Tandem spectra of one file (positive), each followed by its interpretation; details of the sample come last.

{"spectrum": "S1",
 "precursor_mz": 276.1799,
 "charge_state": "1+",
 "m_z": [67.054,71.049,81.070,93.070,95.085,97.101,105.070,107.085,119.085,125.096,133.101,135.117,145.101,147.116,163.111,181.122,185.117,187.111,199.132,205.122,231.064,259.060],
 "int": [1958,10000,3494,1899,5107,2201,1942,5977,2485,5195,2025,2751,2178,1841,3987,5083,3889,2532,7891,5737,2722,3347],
 "ann": ["C5H7+","C4H7O+","C6H9+ (loss of C7H17NO5)","C7H9+ (loss of C6H17NO5)","C7H11+ (loss of C6H15NO5)","C7H13+ (loss of C6H13NO5)","C8H9+ (loss of C5H17NO5)","C8H11+ (loss of C5H15NO5)","C9H11+ (loss of C4H15NO5)","C8H13O+ (loss of C5H13NO4)","C10H13+ (loss of C3H13NO5)","C10H15+ (loss of C3H11NO5)","C11H13+ (loss of C2H13NO5)","C11H15+ (loss of C2H11NO5)","C11H15O+ (loss of C2H11NO4)","C11H17O2+ (loss of C2H9NO3)","C10H17O3+ (loss of C3H9NO2)","C13H15O+ (loss of H11NO4)","C11H19O3+ (loss of C2H7NO2)","C13H17O2+ (loss of H9NO3)","",""]}
C13H26NO5+; most likely C13H22O5 as [M+NH4]+. No structure assigned. Estimated probability 0.93. Observed at 4.2 min.

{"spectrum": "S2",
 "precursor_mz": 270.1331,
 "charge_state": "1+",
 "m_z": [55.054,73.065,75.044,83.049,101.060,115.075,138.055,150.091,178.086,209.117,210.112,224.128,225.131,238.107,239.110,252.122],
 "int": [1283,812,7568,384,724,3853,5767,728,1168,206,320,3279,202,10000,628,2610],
 "ann": ["C4H7+","C4H9O+ (loss of C9H11NO4)","C3H7O2+ (loss of C10H13NO3)","","C5H9O2+ (loss of C8H11NO3)","C6H11O2+ (loss of C7H9NO3)","C7H8NO2+ (loss of C6H12O3)","C9H12NO+ (loss of C4H8O4)","C10H12NO2+ (loss of C3H8O3)","","","C12H18NO3+ (loss of CH2O2)","","C12H16NO4+ (loss of CH4O)","","C13H18NO4+ (loss of H2O)"]}
C13H20NO5+; most likely C13H19NO5 as [M+H]+. No structure assigned. Estimated probability 0.89. Observed at 4.1 min.

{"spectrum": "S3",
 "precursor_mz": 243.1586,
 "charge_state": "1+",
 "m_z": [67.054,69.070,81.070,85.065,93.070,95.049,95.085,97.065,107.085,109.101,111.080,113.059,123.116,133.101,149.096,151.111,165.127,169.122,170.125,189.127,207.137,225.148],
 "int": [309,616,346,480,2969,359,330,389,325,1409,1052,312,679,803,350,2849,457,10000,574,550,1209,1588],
 "ann": ["","C5H9+ (loss of C8H14O4)","","C5H9O+ (loss of C8H14O3)","C7H9+ (loss of C6H14O4)","","","","","C8H13+ (loss of C5H10O4)","C7H11O+ (loss of C6H12O3)","","C9H15+ (loss of C4H8O4)","C10H13+ (loss of C3H10O4)","","C10H15O+ (loss of C3H8O3)","C11H17O+ (loss of C2H6O3)","C10H17O2+ (loss of C3H6O2)","","C13H17O+ (loss of 3 H2O)","C13H19O2+ (loss of 2 H2O)","C13H21O3+ (loss of H2O)"]}
C13H23O4+; most likely C13H22O4 as [M+H]+. No structure assigned. Estimated probability 0.97. Observed at 4.1 min.

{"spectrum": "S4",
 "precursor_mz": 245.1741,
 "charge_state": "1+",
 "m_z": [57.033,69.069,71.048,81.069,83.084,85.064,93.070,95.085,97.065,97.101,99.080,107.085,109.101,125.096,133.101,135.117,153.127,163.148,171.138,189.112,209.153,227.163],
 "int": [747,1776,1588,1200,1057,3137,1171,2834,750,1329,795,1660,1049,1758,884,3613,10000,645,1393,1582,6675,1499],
 "ann": ["C3H5O+ (loss of C10H20O3)","C5H9+ (loss of C8H16O4)","C4H7O+ (loss of C9H18O3)","C6H9+ (loss of C7H16O4)","C6H11+ (loss of C7H14O4)","C5H9O+ (loss of C8H16O3)","C7H9+ (loss of C6H16O4)","C7H11+ (loss of C6H14O4)","C6H9O+ (loss of C7H16O3)","C7H13+ (loss of C6H12O4)","C6H11O+ (loss of C7H14O3)","C8H11+ (loss of C5H14O4)","C8H13+ (loss of C5H12O4)","C8H13O+ (loss of C5H12O3)","C10H13+ (loss of C3H12O4)","C10H15+ (loss of C3H10O4)","C10H17O+ (loss of C3H8O3)","C12H19+ (loss of CH6O4)","C10H19O2+ (loss of C3H6O2)","","C13H21O2+ (loss of 2 H2O)","C13H23O3+ (loss of H2O)"]}
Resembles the [M+H]+ spectrum of 2-[(2R,5S)-5-[(2S)-2-hydroxybutyl]oxolan-2-yl]propanoic acid (CCC(O)CC1CCC(C(C)C(=O)O)O1, m/z 217.1434); the precursor differs by +C2H4. Likely C13H24O4, observed as [M+H]+. Treat the relationship as a lead only. Observed at 4.0 min.

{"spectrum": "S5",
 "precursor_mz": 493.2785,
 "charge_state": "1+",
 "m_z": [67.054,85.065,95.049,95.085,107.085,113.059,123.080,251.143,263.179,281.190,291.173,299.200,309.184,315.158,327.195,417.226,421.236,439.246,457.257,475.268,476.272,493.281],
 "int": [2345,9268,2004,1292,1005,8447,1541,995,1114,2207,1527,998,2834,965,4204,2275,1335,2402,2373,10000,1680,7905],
 "ann": ["C5H7+","C5H9O+","C6H7O+","C7H11+","C8H11+","C6H9O2+","C8H11O+","C18H19O+","C20H23+","C20H25O+","","C20H27O2+ (loss of C7H14O6)","","C19H23O4+ (loss of C8H18O4)","C21H27O3+ (loss of C6H14O5)","C24H33O6+ (loss of C3H8O2)","C27H33O4+ (loss of H8O4)","C27H35O5+ (loss of 3 H2O)","C27H37O6+ (loss of 2 H2O)","C27H39O7+ (loss of H2O)","","precursor"]}
Composition C27H41O8+; not identified further. Estimated probability 0.98. Observed at 3.9 min.

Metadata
Species: Alternaria
MS platform: Q Exactive
Material: fungal culture extract
Extract: ethyl acetate
Time: 3 weeks
Method: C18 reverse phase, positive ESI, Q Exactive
Study: Chemical and Genetic Fungal Diversity
Repository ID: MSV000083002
